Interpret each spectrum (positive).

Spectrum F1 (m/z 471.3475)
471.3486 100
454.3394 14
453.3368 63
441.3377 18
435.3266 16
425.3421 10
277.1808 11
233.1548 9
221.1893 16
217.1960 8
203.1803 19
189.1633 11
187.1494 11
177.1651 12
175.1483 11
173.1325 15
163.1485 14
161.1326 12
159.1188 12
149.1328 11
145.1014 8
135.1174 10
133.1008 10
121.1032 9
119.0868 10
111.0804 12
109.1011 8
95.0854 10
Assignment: Likely formula C30H46O4 ([M+H]+, ion C30H47O4+). Estimated probability 0.90. tR 5.8 min.
Assigned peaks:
- m/z 95.0854 C7H11+
- m/z 109.1011 C8H13+
- m/z 111.0804 C7H11O+
- m/z 119.0868 C9H11+
- m/z 133.1008 C10H13+
- m/z 135.1174 C10H15+
- m/z 145.1014 C11H13+
- m/z 149.1328 C11H17+
- m/z 161.1326 C12H17+
- m/z 163.1485 C12H19+
- m/z 173.1325 C13H17+
- m/z 175.1483 C13H19+
- m/z 177.1651 C13H21+
- m/z 187.1494 C14H19+
- m/z 189.1633 C14H21+
- m/z 203.1803 C15H23+
- m/z 217.1960 C16H25+
- m/z 221.1893 C15H25O+
- m/z 233.1548 C15H21O2+
- m/z 277.1808 C17H25O3+ (C13H22O lost)
- m/z 425.3421 C29H45O2+ (CH2O2 lost)
- m/z 435.3266 C30H43O2+ (2 H2O lost)
- m/z 441.3377 C29H45O3+ (CH2O lost)
- m/z 453.3368 C30H45O3+ (H2O lost)
- m/z 471.3486 precursor

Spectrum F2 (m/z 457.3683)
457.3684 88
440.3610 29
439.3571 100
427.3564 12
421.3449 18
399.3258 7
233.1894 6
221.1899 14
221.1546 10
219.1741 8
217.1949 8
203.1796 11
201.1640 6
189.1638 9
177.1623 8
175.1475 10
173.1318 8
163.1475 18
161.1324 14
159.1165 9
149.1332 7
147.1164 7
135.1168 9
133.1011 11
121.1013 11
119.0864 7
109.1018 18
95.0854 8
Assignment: The ion is C30H49O3+. Estimated probability 1.00. tR 5.8 min.
Assigned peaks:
- m/z 95.0854 C7H11+
- m/z 109.1018 C8H13+
- m/z 119.0864 C9H11+
- m/z 121.1013 C9H13+
- m/z 133.1011 C10H13+
- m/z 135.1168 C10H15+
- m/z 147.1164 C11H15+
- m/z 149.1332 C11H17+
- m/z 159.1165 C12H15+
- m/z 161.1324 C12H17+
- m/z 163.1475 C12H19+
- m/z 173.1318 C13H17+
- m/z 175.1475 C13H19+
- m/z 177.1623 C13H21+
- m/z 189.1638 C14H21+
- m/z 201.1640 C15H21+
- m/z 203.1796 C15H23+
- m/z 217.1949 C16H25+
- m/z 219.1741 C15H23O+
- m/z 221.1546 C14H21O2+
- m/z 221.1899 C15H25O+
- m/z 233.1894 C16H25O+
- m/z 399.3258 C27H43O2+ (C3H6O lost)
- m/z 421.3449 C30H45O+ (2 H2O lost)
- m/z 427.3564 C29H47O2+ (CH2O lost)
- m/z 439.3571 C30H47O2+ (H2O lost)
- m/z 457.3684 precursor

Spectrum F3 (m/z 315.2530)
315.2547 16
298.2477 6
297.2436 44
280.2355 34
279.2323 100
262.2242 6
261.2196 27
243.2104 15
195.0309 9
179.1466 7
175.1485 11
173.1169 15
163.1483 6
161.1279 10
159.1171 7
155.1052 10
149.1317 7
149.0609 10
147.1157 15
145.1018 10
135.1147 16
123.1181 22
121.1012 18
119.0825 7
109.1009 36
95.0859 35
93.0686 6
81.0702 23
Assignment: The ion is C18H35O4+. Estimated probability 1.00. tR 5.8 min.
Assigned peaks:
- m/z 81.0702 C6H9+
- m/z 93.0686 C7H9+
- m/z 95.0859 C7H11+
- m/z 109.1009 C8H13+
- m/z 121.1012 C9H13+ (C9H22O4 lost)
- m/z 123.1181 C9H15+ (C9H20O4 lost)
- m/z 145.1018 C11H13+ (C7H22O4 lost)
- m/z 147.1157 C11H15+ (C7H20O4 lost)
- m/z 149.1317 C11H17+ (C7H18O4 lost)
- m/z 159.1171 C12H15+ (C6H20O4 lost)
- m/z 163.1483 C12H19+ (C6H16O4 lost)
- m/z 173.1169 C9H17O3+ (C9H18O lost)
- m/z 243.2104 C18H27+ (H8O4 lost)
- m/z 261.2196 C18H29O+ (3 H2O lost)
- m/z 279.2323 C18H31O2+ (2 H2O lost)
- m/z 297.2436 C18H33O3+ (H2O lost)
- m/z 315.2547 precursor

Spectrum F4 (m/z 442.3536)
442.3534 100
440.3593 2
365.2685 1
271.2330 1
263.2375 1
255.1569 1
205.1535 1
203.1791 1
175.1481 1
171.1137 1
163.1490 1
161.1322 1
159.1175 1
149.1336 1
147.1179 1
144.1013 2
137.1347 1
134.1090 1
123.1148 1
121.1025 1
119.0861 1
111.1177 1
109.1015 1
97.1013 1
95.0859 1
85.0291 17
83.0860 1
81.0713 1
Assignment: [M+H]+ of CAR 18:1;O, C25H47NO5 (rule-based lipid annotation). tR 5.9 min.
Assigned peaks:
- m/z 83.0860 C6H11+
- m/z 85.0291 C4H5O2+
- m/z 95.0859 C7H11+
- m/z 97.1013 C7H13+
- m/z 109.1015 C8H13+
- m/z 111.1177 C8H15+
- m/z 119.0861 C9H11+
- m/z 121.1025 C9H13+
- m/z 144.1013 C7H14NO2+
- m/z 147.1179 C11H15+
- m/z 149.1336 C11H17+
- m/z 175.1481 C13H19+
- m/z 203.1791 C15H23+
- m/z 263.2375 C18H31O+ (C7H17NO4 lost)
- m/z 365.2685 C22H37O4+ (C3H11NO lost)
- m/z 442.3534 precursor

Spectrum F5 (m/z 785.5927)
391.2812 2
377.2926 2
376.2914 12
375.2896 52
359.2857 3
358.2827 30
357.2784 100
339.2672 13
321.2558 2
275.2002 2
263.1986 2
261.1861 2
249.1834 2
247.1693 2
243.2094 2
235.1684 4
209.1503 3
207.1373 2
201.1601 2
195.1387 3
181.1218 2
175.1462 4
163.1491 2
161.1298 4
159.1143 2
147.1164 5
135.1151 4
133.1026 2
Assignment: The ion is C48H81O8+. Likely class: Steroids and steroid derivatives. Estimated probability 1.00. tR 5.9 min.
Assigned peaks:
- m/z 147.1164 C11H15+
- m/z 339.2672 C24H35O+
- m/z 357.2784 C24H37O2+
- m/z 375.2896 C24H39O3+

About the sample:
Organism: Mus musculus
MS platform: maXis
Sample: material: cecum; treatment: Streptococcus with PIC
Project: CalTech murine model autism study
Accession: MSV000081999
